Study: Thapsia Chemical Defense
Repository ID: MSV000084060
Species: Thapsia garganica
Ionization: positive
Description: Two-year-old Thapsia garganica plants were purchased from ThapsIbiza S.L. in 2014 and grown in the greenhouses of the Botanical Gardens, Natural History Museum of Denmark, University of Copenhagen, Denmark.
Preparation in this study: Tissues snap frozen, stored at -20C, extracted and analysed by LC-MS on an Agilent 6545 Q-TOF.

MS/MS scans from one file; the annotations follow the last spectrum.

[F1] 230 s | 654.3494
143.0844:10[C11H11+] 259.0969:13[C18H13NO+•] 277.1057:9[C15H17O5+] 333.1690:9[C19H25O5+] 361.1646:11[C20H25O6+] 461.2136:11[C25H33O8+ (loss of C8H19NO4)] 477.2475:100[C26H37O8+ (loss of C7H15NO4)] 537.2690:25[C28H41O10+ (loss of C5H11NO2)] 577.3007:8[C31H45O10+ (loss of C2H7NO2)] 654.3470:10[C33H52NO12+ (precursor)]
[F2] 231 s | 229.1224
131.0843:7[C10H11+ (loss of C5H6O2)] 141.0697:23[C11H9+ (loss of C4H8O2)] 142.0767:7 143.0852:6[C11H11+ (loss of C4H6O2)] 145.1003:7[C11H13+ (loss of C4H4O2)] 153.0690:12[C12H9+ (loss of C3H8O2)] 155.0844:19[C12H11+ (loss of C3H6O2)] 156.0926:40[C12H12+•] 168.0930:100[C13H12+•] 183.1160:58[C14H15+ (loss of CH2O2)]
[F3] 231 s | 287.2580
43.0538:59[C3H7+] 57.0692:100[C4H9+] 67.0538:45[C5H7+] 69.0690:86[C5H9+] 81.0693:44[C6H9+] 83.0848:86[C6H11+] 93.0694:54[C7H9+ (loss of C10H26O3)] 95.0847:57[C7H11+ (loss of C10H24O3)] 97.1006:70[C7H13+ (loss of C10H22O3)] 149.1321:44[C11H17+ (loss of C6H18O3)]
[F4] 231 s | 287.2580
41.0377:35[C3H5+] 43.0535:23[C3H7+] 55.0537:100[C4H7+] 57.0695:33[C4H9+] 67.0536:29[C5H7+] 69.0692:59[C5H9+] 79.0535:24[C6H7+] 81.0691:17[C6H9+] 83.0847:16[C6H11+] 93.0692:11[C7H9+ (loss of C10H26O3)]
[F5] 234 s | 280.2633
55.0538:63[C4H7+] 67.0539:45[C5H7+] 69.0694:76[C5H9+] 81.0693:75[C6H9+ (loss of C12H25NO)] 83.0854:61[C6H11+ (loss of C12H23NO)] 95.0855:100[C7H11+ (loss of C11H23NO)] 97.1011:20[C7H13+ (loss of C11H21NO)] 109.1004:48[C8H13+ (loss of C10H21NO)] 121.1005:21[C9H13+ (loss of C9H21NO)] 123.1169:25[C9H15+ (loss of C9H19NO)]
[F6] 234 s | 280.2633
41.0381:31[C3H5+] 43.0537:17[C3H7+] 55.0537:100[C4H7+] 67.0539:37[C5H7+] 69.0695:43[C5H9+] 79.0543:11[C6H7+] 81.0692:40[C6H9+ (loss of C12H25NO)] 83.0850:11[C6H11+ (loss of C12H23NO)] 93.0690:12[C7H9+ (loss of C11H25NO)] 95.0847:18[C7H11+ (loss of C11H23NO)]
[F7] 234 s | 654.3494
83.0490:60[C5H7O+] 143.0851:73[C11H11+] 161.0959:45[C11H13O+] 189.0907:54[C12H13O2+] 215.1072:45 231.1011:100[C14H15O3+] 259.0969:49[C18H13NO+•] 277.1069:76[C15H17O5+] 347.1490:48[C19H23O6+] 477.2484:40[C26H37O8+ (loss of C7H15NO4)]
[F8] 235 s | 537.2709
43.0175:100[C2H3O+] 43.0535:74[C3H7+] 85.1007:40[C6H13+] 143.0848:45[C11H11+] 147.0797:35[C10H11O+] 160.0877:32[C11H12O+•] 161.0953:62[C11H13O+] 171.0792:38[C12H11O+] 189.0905:84[C12H13O2+] 213.0902:32[C14H13O2+]
[F9] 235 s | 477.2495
85.0999:34[C6H13+] 143.0846:63[C11H11+] 160.0875:35[C11H12O+•] 161.0957:67[C11H13O+] 171.0809:34 173.0953:37[C12H13O+] 189.0905:80[C12H13O2+] 199.0756:56[C13H11O2+] 217.0859:29[C13H13O3+] 231.1003:100[C14H15O3+]
[F10] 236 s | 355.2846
81.0696:14[C6H9+] 83.0854:12[C6H11+] 95.0850:15[C7H11+] 109.1010:13[C8H13+] 121.1011:15[C9H13+] 163.1480:13[C12H19+ (loss of C9H20O4)] 245.2265:78[C18H29+ (loss of C3H10O4)] 263.2368:100[C18H31O+ (loss of C3H8O3)] 337.2739:77[C21H37O3+ (loss of H2O)] 355.2831:19[C21H39O4+ (precursor)]
[F11] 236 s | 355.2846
55.0538:47[C4H7+] 67.0543:100[C5H7+] 69.0698:31[C5H9+] 79.0540:26[C6H7+] 81.0696:89[C6H9+] 91.0538:24[C7H7+] 93.0695:24[C7H9+] 95.0853:64[C7H11+] 105.0698:14[C8H9+] 109.1009:19[C8H13+]
[F12] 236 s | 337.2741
41.0379:28[C3H5+] 55.0539:56[C4H7+] 57.0335:31[C3H5O+] 67.0540:100[C5H7+] 69.0695:50[C5H9+] 79.0539:18[C6H7+] 81.0698:65[C6H9+] 91.0533:16[C7H7+] 93.0693:13[C7H9+] 95.0855:34[C7H11+]

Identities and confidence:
F1 (654.3494): Ion C33H52NO12+, likely [M+NH4]+ of C33H48O12; structure open. Likely class: Carboxylic acids and derivatives.
Possible structures for C33H48O12 [M+NH4]+ (probability): CC=C(C)C(=O)OC1C(C)=C2C(C1OC(=O)CCCCC)C(C)(OC(C)=O)CC(OC(=O)C(C)CC)C1(O)C2OC(=O)C1(C)O (in silico), p=0.08; CC=C(C)C(=O)OC1C(C)=C2C(C1OC(=O)CCCCCCC)C(C)(OC(C)=O)CC(OC(=O)CC)C1(O)C2OC(=O)C1(C)O, p=0.05; CC=C(C)C(=O)OC1C(C)=C2C(C1OC(=O)CCCCC)C(C)(OC(C)=O)CC(OC(=O)CCC)C1(O)C2OC2OCOC21C, p=0.03; something else, p=0.84
F2 (229.1224): Ion formula C15H17O2+; adduct and structure open.
Possible structures for C15H16O2 [M+H]+ (probability): Chamazulenecarboxylic acid, Cc1ccc(C(C)C(=O)O)cc2c(C)ccc1-2, p=0.11; something else, p=0.89
F3 (287.2580): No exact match. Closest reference: Methyl 12-hydroxyoctadecanoate, CCCCCCC(O)CCCCCCCCCCC(=O)OC ([M+H]+ 315.2894), shifted by -28.0313 (-C2H4). So [M+H]+ of C17H34O3. Most simply C2H4 fewer (chain two carbons shorter), position undetermined. The scaffold is a hypothesis.
F4 (287.2580): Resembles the [M+H]+ spectrum of Dibutyl nonanedioate (CCCCOC(=O)CCCCCCCC(=O)OCCCC, m/z 301.2373); the precursor differs by +H2 -O. So [M+H]+ of C17H34O3. Most simply a carbonyl reduced to CH2, position undetermined. The formula is firmer than the structure.
F5 (280.2633): Ion formula C18H34NO+; adduct and structure open. Likely class: Fatty Acyls.
F6 (280.2633): Ion formula C18H34NO+; adduct and structure open.
F7 (654.3494): Ion formula C33H52NO12+; adduct and structure open. Likely class: Carboxylic acids and derivatives.
F8 (537.2709): Ion C28H41O10+, likely [M+H]+ of C28H40O10; structure open.
F9 (477.2495): Ion formula C26H37O8+; adduct and structure open. Possibly formed in the source.
F10 (355.2846): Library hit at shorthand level: MG 18:2 | C21H38O4 | [M+H]+. Belongs to monoacylglycerol.
F11 (355.2846): Tentative: MG 18:2 (C21H38O4, [M+H]+). Belongs to monoacylglycerol.
F12 (337.2741): Ion formula C21H37O3+; adduct and structure open.
